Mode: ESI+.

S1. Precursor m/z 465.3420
57.0332 100 C3H5O+
59.0489 42 C3H7O+
81.0696 29 C6H9+
83.0484 10 C5H7O+
97.0643 19 C6H9O+
99.0804 21 C6H11O+
115.0751 72 C6H11O2+
117.0091 13
117.0905 17 C6H13O2+
157.1221 38 C9H17O2+
175.0139 11
181.0246 10
231.0761 8
275.0669 10
287.9580 8
321.0276 10
331.1300 64
367.0855 11
377.0890 23
387.1908 9
433.1515 17
460.1603 10
Best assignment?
The ion is C24H49O8+. Likely class: Organooxygen compounds. (p = 0.96). Elutes at 16.6 min.
Ranked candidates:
- C=CCOCC(C)OCC(C)OCC(C)OCC(C)OCC(C)OCC(C)OCC(C)O as [M+H]+ (in silico) (0.13)
- PPG (8), CC(O)COC(C)COC(C)COC(C)COC(C)COC(C)COC(C)COC(C)CO as [M+H-H2O]+ (0.11)
- C=CCOC(C)COC(C)COC(C)COC(C)COC(C)COC(C)COC(C)CO as [M+H]+ (in silico) (0.03)
- not listed (0.73)

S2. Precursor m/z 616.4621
57.0696 7 C4H9+
71.0853 15 C5H11+
73.0645 6 C4H9O+
83.0851 4
85.1009 23 C6H13+
87.0437 9 C4H7O2+
89.0594 100 C4H9O2+
107.0703 7 C4H11O3+
117.0910 7 C6H13O2+
133.0858 46 C6H13O3+
177.1123 7 C8H17O4+
Best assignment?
C30H66NO11+; most likely C30H62O11 as [M+NH4]+. No structure assigned. (p = 0.98). Elutes at 18.4 min.
Ranked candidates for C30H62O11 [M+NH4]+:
- CCCCCCCCCCOCCOCCOCCOCCOCCOCCOCCOCCOCCOCCO (0.46)
- not listed (0.54)

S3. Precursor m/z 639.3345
83.0858 4 C6H11+
97.1010 12 C7H13+
119.0195 4
125.0960 29 C8H13O+
153.0907 6 C9H13O2+
161.1910 4
171.1019 5 C9H15O3+
189.1115 21 C9H17O4+
203.1286 8
209.2030 4
211.0936 75 C9H16NaO4+
225.1095 86 C10H18NaO4+
227.1277 52 C12H19O4+
249.1091 8 C12H18NaO4+
311.0463 4
393.2964 4
429.2502 10
437.2148 57
451.2300 100
581.3809 4
602.6390 4
639.3266 27 C31H52NaO12+ precursor
Best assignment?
C31H52NaO12+; most likely C31H52O12 as [M+Na]+. No structure assigned. Likely class: Glycerolipids. (p = 0.99). Elutes at 18.4 min.

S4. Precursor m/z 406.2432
69.0695 4
111.0436 9 C6H7O2+
115.0751 12 C6H11O2+
129.0542 26 C6H9O3+
143.0696 18 C7H11O3+
161.0804 22 C7H13O4+
229.1428 100 C12H21O4+ (loss of C7H15NO4)
Identity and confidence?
C19H36NO8+; most likely C19H32O8 as [M+NH4]+. No structure assigned. (p = 0.99). Elutes at 17.1 min.
Ranked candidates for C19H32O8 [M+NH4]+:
- COC(=O)CCCCC(=O)OCC(C)(C)COC(=O)CCCCC(=O)OC (in silico) (0.12)
- not listed (0.88)

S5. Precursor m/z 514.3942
57.0700 5 C4H9+
71.0853 26 C5H11+
73.0646 3
85.1009 19 C6H13+
87.0439 7 C4H7O2+
89.0594 100 C4H9O2+
107.0703 6 C4H11O3+
117.0911 6 C6H13O2+
127.1480 3
133.0858 45 C6H13O3+
177.1121 8 C8H17O4+
What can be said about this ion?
C25H56NO9+; most likely C25H52O9 as [M+NH4]+. No structure assigned. Likely class: Organooxygen compounds. (p = 0.95). Elutes at 17.6 min.
Ranked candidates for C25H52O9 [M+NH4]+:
- CCCCCCCCCOCCOCCOCCOCCOCCOCCOCCOCCO (0.46)
- CC(C)CCCCCCOCCOCCOCCOCCOCCOCCOCCOCCO (in silico) (0.03)
- not listed (0.51)

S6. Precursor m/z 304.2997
58.0649 3 C3H8N+
91.0540 29 C7H7+
212.2371 42 C14H30N+ (loss of C7H8)
304.2997 100 C21H38N+ precursor
What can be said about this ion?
The ion is C21H38N+. Likely class: Benzene and substituted derivatives. (p = 1.00). Elutes at 15.6 min.

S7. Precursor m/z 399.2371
55.0540 5 C4H7+
67.0540 27 C5H7+
81.0696 8 C6H9+
83.0852 17 C6H11+
91.0535 4 C7H7+
93.0696 5 C7H9+
97.1009 53 C7H13+
107.0853 16 C8H11+
109.1009 100 C8H13+
111.0799 6 C7H11O+
119.0855 7 C9H11+
125.0959 80 C8H13O+
135.0806 7 C9H11O+
137.0960 4 C9H13O+
143.1065 7 C8H15O2+
153.0905 6 C9H13O2+
155.1065 9 C9H15O2+
171.1009 10 C9H15O3+
173.1170 12 C9H17O3+
189.1120 30 C9H17O4+
227.1281 4 C12H19O4+ (loss of C9H16O3)
399.2377 6 C21H35O7+ precursor
Identity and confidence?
The ion is C21H35O7+. (p = 0.94). Elutes at 16.1 min.

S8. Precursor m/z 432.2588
53.9601 6
69.0697 6 C5H9+
74.9409 5
87.9713 6
101.0596 19 C5H9O2+
111.0440 35 C6H7O2+
123.9616 6
129.0544 91 C6H9O3+
147.0650 100 C6H11O4+
179.1062 19 C11H15O2+
183.1013 9 C10H15O3+
186.1741 6
197.1156 13
201.1118 91 C10H17O4+
215.1271 57 C11H19O4+
287.1852 14 C15H27O5+ (loss of C6H11NO3)
415.2321 61 C21H35O8+ (loss of NH3)
Best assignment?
C21H38NO8+; most likely C21H34O8 as [M+NH4]+. No structure assigned. (p = 0.97). Elutes at 17.3 min.

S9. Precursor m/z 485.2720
60.8906 4
68.0811 4
79.9917 4
92.0354 4
211.0938 22 C9H16NaO4+
227.1633 7 C13H23O3+
228.1677 7
243.1586 13 C13H23O4+
246.7443 4
265.1407 8 C13H22NaO4+
267.1199 15 C12H20NaO5+
323.2776 4
330.0096 12
330.9492 4
422.3754 4
439.0027 4
453.2455 100 C22H38NaO8+ (loss of CH4O)
Which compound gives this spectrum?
C23H42NaO9+; most likely C23H42O9 as [M+Na]+. No structure assigned. (p = 0.93). Elutes at 15.8 min.

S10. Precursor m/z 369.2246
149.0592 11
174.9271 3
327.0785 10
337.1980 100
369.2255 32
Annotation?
No annotation. Elutes at 17.0 min.

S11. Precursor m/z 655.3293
89.0467 1
92.1214 1
129.0539 2 C6H9O3+
147.0648 2 C6H11O4+
201.1128 1
215.1266 1 C11H19O4+
241.1039 1 C10H18NaO5+
287.1844 2 C15H27O5+
325.8555 1
369.1507 14 C16H26NaO8+
376.9221 1
383.1673 3 C17H28NaO8+
437.2146 10
441.2094 7
455.2217 8
499.5898 1
509.2714 6 C25H42NaO9+ (loss of C6H10O4)
527.2778 3
583.2697 8 C27H44NaO12+ (loss of C4H8O)
584.2761 1
584.4125 1
655.3284 100 C31H52NaO13+ precursor
What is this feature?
C31H52NaO13+; most likely C31H52O13 as [M+Na]+. No structure assigned. (p = 0.90). Elutes at 16.7 min.

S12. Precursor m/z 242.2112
67.0539 3 C5H7+ (loss of C9H21NO2)
69.0697 3 C5H9+ (loss of C9H19NO2)
71.0488 11 C4H7O+ (loss of C10H21NO)
81.0696 10 C6H9+ (loss of C8H19NO2)
83.0852 9 C6H11+ (loss of C8H17NO2)
93.0694 7 C7H9+ (loss of C7H19NO2)
95.0851 22 C7H11+ (loss of C7H17NO2)
97.0644 3 C6H9O+ (loss of C8H19NO)
97.1006 5 C7H13+ (loss of C7H15NO2)
107.0853 4 C8H11+ (loss of C6H17NO2)
109.1008 15 C8H13+ (loss of C6H15NO2)
111.0801 5 C7H11O+ (loss of C7H17NO)
119.0853 6 C9H11+ (loss of C5H17NO2)
133.1008 9 C10H13+ (loss of C4H15NO2)
147.1164 7 C11H15+ (loss of C3H13NO2)
149.1321 4 C11H17+ (loss of C3H11NO2)
175.1479 13 C13H19+ (loss of CH9NO2)
192.1746 5 C13H22N+ (loss of CH6O2)
193.1579 6 C13H21O+ (loss of CH7NO)
210.1848 31 C13H24NO+ (loss of CH4O)
225.1846 14 C14H25O2+ (loss of NH3)
242.2111 100 C14H28NO2+ precursor
Best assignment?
The ion is C14H28NO2+. (p = 1.00). Elutes at 15.3 min.

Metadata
Source given for the study: environmental samples
Instrument: Q Exactive
Preparation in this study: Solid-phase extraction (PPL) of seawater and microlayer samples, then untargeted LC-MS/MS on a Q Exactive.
Extract: solid-phase extraction (PPL)
Material: sea surface microlayer
Setting: seaspray mesocosm
Project: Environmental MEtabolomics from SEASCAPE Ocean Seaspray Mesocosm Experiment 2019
